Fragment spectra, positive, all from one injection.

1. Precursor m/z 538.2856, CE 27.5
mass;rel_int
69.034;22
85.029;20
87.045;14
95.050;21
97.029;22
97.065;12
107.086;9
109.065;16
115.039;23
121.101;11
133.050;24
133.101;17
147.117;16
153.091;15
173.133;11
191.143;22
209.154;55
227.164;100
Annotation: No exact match. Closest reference: a known compound, CC1CCC2(O1)C(C)(C)CC(OC1OC(COC3OCC(O)(CO)C3O)C(O)C(O)C1O)CC2(C)O ([M+NH4]+ 540.3015), shifted by -2.0157 (-H2). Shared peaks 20, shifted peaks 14. Likely C24H40O12, observed as [M+NH4]+. The scaffold is a hypothesis.

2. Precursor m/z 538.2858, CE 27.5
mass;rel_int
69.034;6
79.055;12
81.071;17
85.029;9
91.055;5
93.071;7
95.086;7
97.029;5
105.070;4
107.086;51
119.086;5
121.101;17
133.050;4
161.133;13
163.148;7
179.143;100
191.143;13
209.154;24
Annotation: C24H44NO12+; most likely C24H40O12 as [M+NH4]+. No structure assigned.

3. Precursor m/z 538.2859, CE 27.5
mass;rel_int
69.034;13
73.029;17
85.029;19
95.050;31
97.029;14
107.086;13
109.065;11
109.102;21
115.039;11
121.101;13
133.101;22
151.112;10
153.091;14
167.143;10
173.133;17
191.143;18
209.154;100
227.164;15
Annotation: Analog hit: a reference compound | CC1CCC2(O1)C(C)(C)CC(OC1OC(COC3OCC(O)(CO)C3O)C(O)C(O)C1O)CC2(C)O | [M+NH4]+ | delta -2.0157 | -H2. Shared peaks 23, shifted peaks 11. So [M+NH4]+ of C24H40O12. The scaffold is a hypothesis.

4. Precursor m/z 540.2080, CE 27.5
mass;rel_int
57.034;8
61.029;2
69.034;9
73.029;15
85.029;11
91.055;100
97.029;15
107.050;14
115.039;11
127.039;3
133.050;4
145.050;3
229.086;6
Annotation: C25H34NO12+; most likely C25H30O12 as [M+NH4]+. No structure assigned.

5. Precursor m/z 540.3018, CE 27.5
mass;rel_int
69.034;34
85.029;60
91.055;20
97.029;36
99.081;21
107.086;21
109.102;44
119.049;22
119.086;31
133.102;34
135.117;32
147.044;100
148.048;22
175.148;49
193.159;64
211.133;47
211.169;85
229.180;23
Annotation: C24H46NO12+; most likely C24H42O12 as [M+NH4]+. No structure assigned.

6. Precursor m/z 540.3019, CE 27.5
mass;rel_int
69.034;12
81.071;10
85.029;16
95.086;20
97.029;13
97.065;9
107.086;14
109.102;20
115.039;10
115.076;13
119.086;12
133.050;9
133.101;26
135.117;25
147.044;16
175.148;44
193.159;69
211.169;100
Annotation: C24H46NO12+; most likely C24H42O12 as [M+NH4]+. No structure assigned.

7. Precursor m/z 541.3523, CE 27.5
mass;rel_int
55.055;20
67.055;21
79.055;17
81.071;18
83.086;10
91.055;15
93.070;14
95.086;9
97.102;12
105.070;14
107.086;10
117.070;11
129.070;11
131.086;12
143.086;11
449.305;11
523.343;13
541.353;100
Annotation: The ion is C33H49O6+.

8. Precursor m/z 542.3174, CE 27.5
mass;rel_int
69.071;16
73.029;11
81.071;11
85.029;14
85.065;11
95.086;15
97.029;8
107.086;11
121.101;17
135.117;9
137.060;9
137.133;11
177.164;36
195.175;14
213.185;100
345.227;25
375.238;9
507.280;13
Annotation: Level 3: related to the [M+NH4]+ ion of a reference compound, CC1CCC2(O1)C(C)(C)CC(OC1OC(COC3OCC(O)(CO)C3O)C(O)C(O)C1O)CC2(C)O, with +H2 (+2.0157 Da). 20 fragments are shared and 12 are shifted. That gives C24H44O12 ([M+NH4]+). The link is tentative.

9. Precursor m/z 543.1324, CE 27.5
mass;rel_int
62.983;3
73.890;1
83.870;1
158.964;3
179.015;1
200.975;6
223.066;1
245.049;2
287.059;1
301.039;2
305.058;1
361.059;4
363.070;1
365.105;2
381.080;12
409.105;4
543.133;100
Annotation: Unknown.

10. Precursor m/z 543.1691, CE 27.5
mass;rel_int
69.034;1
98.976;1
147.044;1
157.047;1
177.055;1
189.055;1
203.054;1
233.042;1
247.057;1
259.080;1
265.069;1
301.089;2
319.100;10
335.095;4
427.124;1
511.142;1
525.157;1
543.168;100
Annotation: C22H32NaO14+; most likely C22H32O14 as [M+Na]+. No structure assigned. Likely class: Prenol lipids.

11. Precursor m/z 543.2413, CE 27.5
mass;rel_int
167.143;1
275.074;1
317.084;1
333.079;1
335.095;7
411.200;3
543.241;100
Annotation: C24H40NaO12+; most likely C24H40O12 as [M+Na]+. No structure assigned.

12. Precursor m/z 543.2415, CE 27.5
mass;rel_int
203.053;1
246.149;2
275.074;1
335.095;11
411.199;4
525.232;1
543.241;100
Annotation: C24H40NaO12+; most likely C24H40O12 as [M+Na]+. No structure assigned.

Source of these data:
Species named by the depositors: Gardenia jasminoides
Mass spectrometer: Q Exactive
Project: Reference metabolome of Gardenia jasminoides, several tissues, redundant spectra removed
